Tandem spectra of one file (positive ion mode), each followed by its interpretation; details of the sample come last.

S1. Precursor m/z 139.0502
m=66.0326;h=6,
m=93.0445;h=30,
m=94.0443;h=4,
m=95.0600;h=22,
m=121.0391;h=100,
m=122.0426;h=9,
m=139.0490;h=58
C6H6N2O2, seen as [M+H]+. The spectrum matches Urocanic acid, O=C(O)C=Cc1cnc[nH]1 (MSI level 2). Retention 1.9 min.
Fragment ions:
  m/z 139.0490 C6H7N2O2+ precursor
  m/z 121.0391 C6H5N2O+
  m/z 95.0600 C5H7N2+
  m/z 93.0445 C5H5N2+
  m/z 66.0326 C4H4N+

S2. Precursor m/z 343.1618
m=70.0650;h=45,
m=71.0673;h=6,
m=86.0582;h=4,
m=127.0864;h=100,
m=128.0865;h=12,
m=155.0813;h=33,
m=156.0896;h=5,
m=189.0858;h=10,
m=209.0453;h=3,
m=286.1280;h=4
Ion C14H23N4O6+, likely [M+H]+ of C14H22N4O6; structure open. Retention 2.1 min.
Fragment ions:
  m/z 286.1280 C13H20NO6+
  m/z 189.0858 C7H13N2O4+
  m/z 155.0813 C7H11N2O2+
  m/z 127.0864 C6H11N2O+
  m/z 70.0650 C4H8N+
Structure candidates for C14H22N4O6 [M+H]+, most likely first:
  0.20 NCC(=O)N1CCCC1C(=O)N1CC(O)CC1C(=O)NCC(=O)O (in silico)
  0.80 not listed

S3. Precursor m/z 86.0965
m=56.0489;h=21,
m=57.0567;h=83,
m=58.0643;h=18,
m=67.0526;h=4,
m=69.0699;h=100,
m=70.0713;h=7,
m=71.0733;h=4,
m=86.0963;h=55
Ion formula C5H12N+; adduct and structure open. Retention 2.5 min.
Fragment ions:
  m/z 86.0963 C5H12N+ precursor
  m/z 69.0699 C5H9+
  m/z 58.0643 C3H8N+
  m/z 56.0489 C3H6N+

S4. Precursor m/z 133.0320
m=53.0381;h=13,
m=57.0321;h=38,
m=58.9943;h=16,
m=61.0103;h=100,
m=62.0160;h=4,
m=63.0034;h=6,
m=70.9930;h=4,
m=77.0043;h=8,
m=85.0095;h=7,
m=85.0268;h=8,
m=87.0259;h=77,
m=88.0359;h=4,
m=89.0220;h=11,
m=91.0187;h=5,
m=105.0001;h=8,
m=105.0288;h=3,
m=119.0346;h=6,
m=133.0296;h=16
Ion C5H9O2S+, likely [M+H]+ of C5H8O2S; structure open. Retention 1.9 min.
Fragment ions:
  m/z 105.0001 C3H5O2S+
  m/z 87.0259 C4H7S+
  m/z 85.0095 C4H5S+
  m/z 77.0043 C2H5OS+
  m/z 61.0103 C2H5S+
  m/z 58.9943 C2H3S+
  m/z 53.0381 C4H5+
Structure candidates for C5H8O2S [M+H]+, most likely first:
  0.42 3-methylsulfanyloxolan-2-one, CSC1CCOC1=O
  0.58 not listed

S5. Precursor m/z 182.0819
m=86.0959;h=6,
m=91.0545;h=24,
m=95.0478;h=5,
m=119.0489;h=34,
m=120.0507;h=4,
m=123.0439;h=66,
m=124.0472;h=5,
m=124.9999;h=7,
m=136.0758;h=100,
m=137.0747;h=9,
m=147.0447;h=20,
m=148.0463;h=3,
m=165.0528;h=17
C9H11NO3, seen as [M+H]+. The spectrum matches Tyrosine, NC(Cc1ccc(O)cc1)C(=O)O (MSI level 2). Retention 2.5 min.
Fragment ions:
  m/z 147.0447 C9H7O2+
  m/z 136.0758 C8H10NO+
  m/z 123.0439 C7H7O2+
  m/z 119.0489 C8H7O+
  m/z 91.0545 C7H7+

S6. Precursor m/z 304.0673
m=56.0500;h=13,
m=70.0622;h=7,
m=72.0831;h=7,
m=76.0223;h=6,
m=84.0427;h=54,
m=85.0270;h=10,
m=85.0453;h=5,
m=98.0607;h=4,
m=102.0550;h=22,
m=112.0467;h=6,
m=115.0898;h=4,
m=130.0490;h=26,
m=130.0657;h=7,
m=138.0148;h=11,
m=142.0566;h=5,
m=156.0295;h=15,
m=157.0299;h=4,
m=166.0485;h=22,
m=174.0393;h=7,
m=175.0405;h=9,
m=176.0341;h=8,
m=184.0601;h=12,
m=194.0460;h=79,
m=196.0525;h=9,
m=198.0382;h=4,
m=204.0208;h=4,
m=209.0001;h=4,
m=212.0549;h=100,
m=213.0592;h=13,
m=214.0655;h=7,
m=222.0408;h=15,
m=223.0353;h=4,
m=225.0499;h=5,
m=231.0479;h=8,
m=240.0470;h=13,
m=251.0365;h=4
Ion formula C11H14NO9+; adduct and structure open. Class: Carboxylic acids and derivatives. Retention 2.3 min.
Fragment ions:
  m/z 231.0479 C9H11O7+
  m/z 222.0408 C10H8NO5+
  m/z 212.0549 C9H10NO5+
  m/z 198.0382 C8H8NO5+
  m/z 184.0601 C8H10NO4+
  m/z 176.0341 C9H6NO3+
  m/z 174.0393 C6H8NO5+
  m/z 166.0485 C8H8NO3+
  m/z 156.0295 C6H6NO4+
  m/z 130.0657 C9H8N+
  m/z 130.0490 C5H8NO3+
  m/z 102.0550 C4H8NO2+
  m/z 56.0500 C3H6N+
Structure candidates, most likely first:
  0.17 O=C(O)CCC(C(=O)O)N1C(=O)CC(O)(CC(=O)O)C1=O as [M+H]+
  0.07 O=C(O)CCC(NC(=O)CC(O)(CC(=O)O)C(=O)O)C(=O)O as [M+H-H2O]+
  0.76 not listed

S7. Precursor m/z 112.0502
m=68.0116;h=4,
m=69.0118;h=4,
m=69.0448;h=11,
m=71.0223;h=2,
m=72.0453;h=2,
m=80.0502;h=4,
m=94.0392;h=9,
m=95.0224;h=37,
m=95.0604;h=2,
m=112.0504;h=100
Putatively Cytosine (C4H5N3O, [M+H]+): Nc1ccnc(=O)[nH]1. Retention 2.4 min.
Fragment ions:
  m/z 112.0504 C4H6N3O+ precursor
  m/z 94.0392 C4H4N3+
  m/z 69.0448 C3H5N2+

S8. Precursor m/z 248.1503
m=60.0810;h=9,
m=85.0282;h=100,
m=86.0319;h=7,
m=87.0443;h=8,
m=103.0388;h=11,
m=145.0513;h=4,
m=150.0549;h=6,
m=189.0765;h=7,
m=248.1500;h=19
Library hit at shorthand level: CAR 4:0;O | C11H21NO5 | [M+H]+. Belongs to acylcarnitine. Retention 2.2 min.
Fragment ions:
  m/z 248.1500 C11H22NO5+ precursor
  m/z 189.0765 C8H13O5+
  m/z 103.0388 C4H7O3+
  m/z 85.0282 C4H5O2+
  m/z 60.0810 C3H10N+

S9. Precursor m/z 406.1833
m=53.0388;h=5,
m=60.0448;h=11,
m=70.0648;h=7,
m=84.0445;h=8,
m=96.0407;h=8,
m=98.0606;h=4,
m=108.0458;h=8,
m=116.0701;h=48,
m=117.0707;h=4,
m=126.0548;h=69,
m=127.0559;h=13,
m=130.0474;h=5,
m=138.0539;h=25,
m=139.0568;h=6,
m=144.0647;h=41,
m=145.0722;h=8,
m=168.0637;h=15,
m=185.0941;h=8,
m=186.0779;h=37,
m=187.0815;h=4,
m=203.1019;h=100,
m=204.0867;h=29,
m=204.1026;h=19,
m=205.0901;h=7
Ion C16H28N3O9+, likely [M+H]+ of C16H27N3O9; structure open. Retention 2.0 min.
Fragment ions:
  m/z 204.0867 C8H14NO5+
  m/z 203.1019 C8H15N2O4+
  m/z 186.0779 C11H10N2O+•
  m/z 144.0647 C6H10NO3+
  m/z 138.0539 C7H8NO2+
  m/z 126.0548 C6H8NO2+
  m/z 116.0701 C5H10NO2+
  m/z 98.0606 C5H8NO+
  m/z 84.0445 C4H6NO+
  m/z 70.0648 C4H8N+
  m/z 60.0448 C2H6NO+
  m/z 53.0388 C4H5+
Structure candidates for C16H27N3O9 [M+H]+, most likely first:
  0.21 CC(=O)NC1C(OCC(N)C(=O)N2CCCC2C(=O)O)OC(CO)C(O)C1O (in silico)
  0.79 not listed

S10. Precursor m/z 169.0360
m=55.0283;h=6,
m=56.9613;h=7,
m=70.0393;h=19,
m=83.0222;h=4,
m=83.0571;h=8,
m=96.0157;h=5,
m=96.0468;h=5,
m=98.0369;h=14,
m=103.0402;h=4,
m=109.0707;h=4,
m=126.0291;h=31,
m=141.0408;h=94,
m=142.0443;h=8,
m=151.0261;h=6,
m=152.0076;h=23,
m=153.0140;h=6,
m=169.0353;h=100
Neutral formula C5H4N4O3 ([M+H]+); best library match Uric acid, SMILES O=c1[nH]c(=O)c2[nH]c(=O)[nH]c2[nH]1. Regioisomers cannot be ruled out by MS2. Retention 2.1 min.
Fragment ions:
  m/z 169.0353 C5H5N4O3+ precursor
  m/z 141.0408 C4H5N4O2+
  m/z 126.0291 C4H4N3O2+
  m/z 55.0283 C2H3N2+

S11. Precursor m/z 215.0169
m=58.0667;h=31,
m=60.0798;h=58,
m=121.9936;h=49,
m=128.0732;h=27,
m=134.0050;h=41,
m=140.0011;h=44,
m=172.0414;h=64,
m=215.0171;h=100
No annotation. Retention 2.1 min.

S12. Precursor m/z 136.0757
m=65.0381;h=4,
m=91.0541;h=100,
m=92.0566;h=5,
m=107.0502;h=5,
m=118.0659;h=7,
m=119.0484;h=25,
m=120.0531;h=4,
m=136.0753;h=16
Ion formula C8H10NO+; adduct and structure open. May be an in-source fragment. Retention 2.5 min.
Fragment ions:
  m/z 136.0753 C8H10NO+ precursor
  m/z 119.0484 C8H7O+
  m/z 118.0659 C8H8N+
  m/z 91.0541 C7H7+
  m/z 65.0381 C5H5+

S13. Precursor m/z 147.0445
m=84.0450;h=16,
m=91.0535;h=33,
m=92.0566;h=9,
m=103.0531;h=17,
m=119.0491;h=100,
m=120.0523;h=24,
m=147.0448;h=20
Ion formula C9H7O2+; adduct and structure open. May be an in-source fragment. Retention 2.5 min.
Fragment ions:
  m/z 147.0448 C9H7O2+ precursor
  m/z 119.0491 C8H7O+
  m/z 103.0531 C8H7+
  m/z 91.0535 C7H7+

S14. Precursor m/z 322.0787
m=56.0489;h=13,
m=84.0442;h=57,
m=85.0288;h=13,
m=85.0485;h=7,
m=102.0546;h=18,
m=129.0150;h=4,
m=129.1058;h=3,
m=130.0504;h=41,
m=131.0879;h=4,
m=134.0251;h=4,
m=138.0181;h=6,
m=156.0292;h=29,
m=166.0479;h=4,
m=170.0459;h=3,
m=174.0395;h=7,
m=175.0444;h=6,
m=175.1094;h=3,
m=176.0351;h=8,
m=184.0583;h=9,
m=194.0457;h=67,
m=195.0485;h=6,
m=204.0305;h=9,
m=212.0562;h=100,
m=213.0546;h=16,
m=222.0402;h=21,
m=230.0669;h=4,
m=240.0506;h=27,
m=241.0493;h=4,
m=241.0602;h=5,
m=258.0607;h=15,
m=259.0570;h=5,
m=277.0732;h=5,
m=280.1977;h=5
Ion C11H16NO10+, likely [M+H]+ of C11H15NO10; structure open. Class: Carboxylic acids and derivatives. Retention 2.3 min.
Fragment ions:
  m/z 258.0607 C10H12NO7+
  m/z 240.0506 C10H10NO6+
  m/z 230.0669 C9H12NO6+
  m/z 222.0402 C10H8NO5+
  m/z 212.0562 C9H10NO5+
  m/z 194.0457 C9H8NO4+
  m/z 176.0351 C9H6NO3+
  m/z 174.0395 C6H8NO5+
  m/z 156.0292 C6H6NO4+
  m/z 138.0181 C6H4NO3+
  m/z 130.0504 C5H8NO3+
  m/z 102.0546 C4H8NO2+
  m/z 85.0288 C4H5O2+
  m/z 84.0442 C4H6NO+
  m/z 56.0489 C3H6N+
Structure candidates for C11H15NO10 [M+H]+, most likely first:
  0.30 O=C(O)CCC(NC(=O)CC(O)(CC(=O)O)C(=O)O)C(=O)O
  0.23 O=C(O)CCC(NC(=O)C(O)(CC(=O)O)CC(=O)O)C(=O)O
  0.05 NC(CCC(=O)O)C(=O)OC(CC(=O)O)(CC(=O)O)C(=O)O
  0.42 not listed

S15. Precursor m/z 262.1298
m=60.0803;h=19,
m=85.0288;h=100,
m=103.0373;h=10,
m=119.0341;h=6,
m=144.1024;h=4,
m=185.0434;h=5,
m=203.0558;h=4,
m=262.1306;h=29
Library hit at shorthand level: CAR 4:1;O2 | C11H19NO6 | [M+H]+. Retention 2.3 min.
Fragment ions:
  m/z 262.1306 C11H20NO6+ precursor
  m/z 203.0558 C8H11O6+
  m/z 185.0434 C8H9O5+
  m/z 144.1024 C7H14NO2+
  m/z 85.0288 C4H5O2+
  m/z 60.0803 C3H10N+

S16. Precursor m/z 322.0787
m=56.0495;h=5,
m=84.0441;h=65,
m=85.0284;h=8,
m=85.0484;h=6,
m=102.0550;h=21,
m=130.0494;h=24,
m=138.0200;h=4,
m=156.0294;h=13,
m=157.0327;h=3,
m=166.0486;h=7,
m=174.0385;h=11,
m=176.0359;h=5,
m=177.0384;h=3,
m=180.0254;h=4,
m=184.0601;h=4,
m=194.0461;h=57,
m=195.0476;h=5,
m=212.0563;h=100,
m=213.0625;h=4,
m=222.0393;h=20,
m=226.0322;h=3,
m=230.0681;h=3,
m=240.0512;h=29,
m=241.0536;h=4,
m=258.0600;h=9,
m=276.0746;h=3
Ion C11H16NO10+, likely [M+H]+ of C11H15NO10; structure open. Class: Carboxylic acids and derivatives. Retention 2.8 min.
Fragment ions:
  m/z 258.0600 C10H12NO7+
  m/z 240.0512 C10H10NO6+
  m/z 222.0393 C10H8NO5+
  m/z 212.0563 C9H10NO5+
  m/z 174.0385 C6H8NO5+
  m/z 166.0486 C8H8NO3+
  m/z 156.0294 C6H6NO4+
  m/z 130.0494 C5H8NO3+
  m/z 102.0550 C4H8NO2+
  m/z 85.0284 C4H5O2+
  m/z 84.0441 C4H6NO+
  m/z 56.0495 C3H6N+
Structure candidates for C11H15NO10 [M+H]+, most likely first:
  0.30 O=C(O)CCC(NC(=O)CC(O)(CC(=O)O)C(=O)O)C(=O)O
  0.23 O=C(O)CCC(NC(=O)C(O)(CC(=O)O)CC(=O)O)C(=O)O
  0.05 NC(CCC(=O)O)C(=O)OC(CC(=O)O)(CC(=O)O)C(=O)O
  0.42 not listed

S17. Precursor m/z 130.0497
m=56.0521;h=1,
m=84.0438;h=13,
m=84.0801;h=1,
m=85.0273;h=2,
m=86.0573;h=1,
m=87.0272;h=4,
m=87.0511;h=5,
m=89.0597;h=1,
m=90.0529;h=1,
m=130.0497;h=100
Ion formula C5H8NO3+; adduct and structure open. May be an in-source fragment. Retention 2.1 min.
Fragment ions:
  m/z 130.0497 C5H8NO3+ precursor
  m/z 85.0273 C4H5O2+
  m/z 84.0438 C4H6NO+

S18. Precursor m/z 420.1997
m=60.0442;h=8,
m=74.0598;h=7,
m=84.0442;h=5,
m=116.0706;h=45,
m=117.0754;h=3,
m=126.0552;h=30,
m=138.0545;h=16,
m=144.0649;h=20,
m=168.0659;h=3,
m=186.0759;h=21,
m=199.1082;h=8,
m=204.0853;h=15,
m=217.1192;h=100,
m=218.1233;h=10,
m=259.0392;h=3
Ion C17H30N3O9+, likely [M+H]+ of C17H29N3O9; structure open. Class: Organooxygen compounds. Retention 2.3 min.
Fragment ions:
  m/z 217.1192 C9H17N2O4+
  m/z 204.0853 C8H14NO5+
  m/z 199.1082 C9H15N2O3+
  m/z 186.0759 C8H12NO4+
  m/z 144.0649 C6H10NO3+
  m/z 138.0545 C7H8NO2+
  m/z 126.0552 C6H8NO2+
  m/z 116.0706 C5H10NO2+
  m/z 84.0442 C4H6NO+
  m/z 74.0598 C3H8NO+
  m/z 60.0442 C2H6NO+
Structure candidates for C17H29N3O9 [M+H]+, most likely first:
  0.20 CC(=O)NC1C(OC(C)C(N)C(=O)N2CCCC2C(=O)O)OC(CO)C(O)C1O (in silico)
  0.80 not listed

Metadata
Source: Homo sapiens
Acquired on: 6545 Q-TOF LC/MS
Strain: A549
Material: lung cancer cell lysate
Data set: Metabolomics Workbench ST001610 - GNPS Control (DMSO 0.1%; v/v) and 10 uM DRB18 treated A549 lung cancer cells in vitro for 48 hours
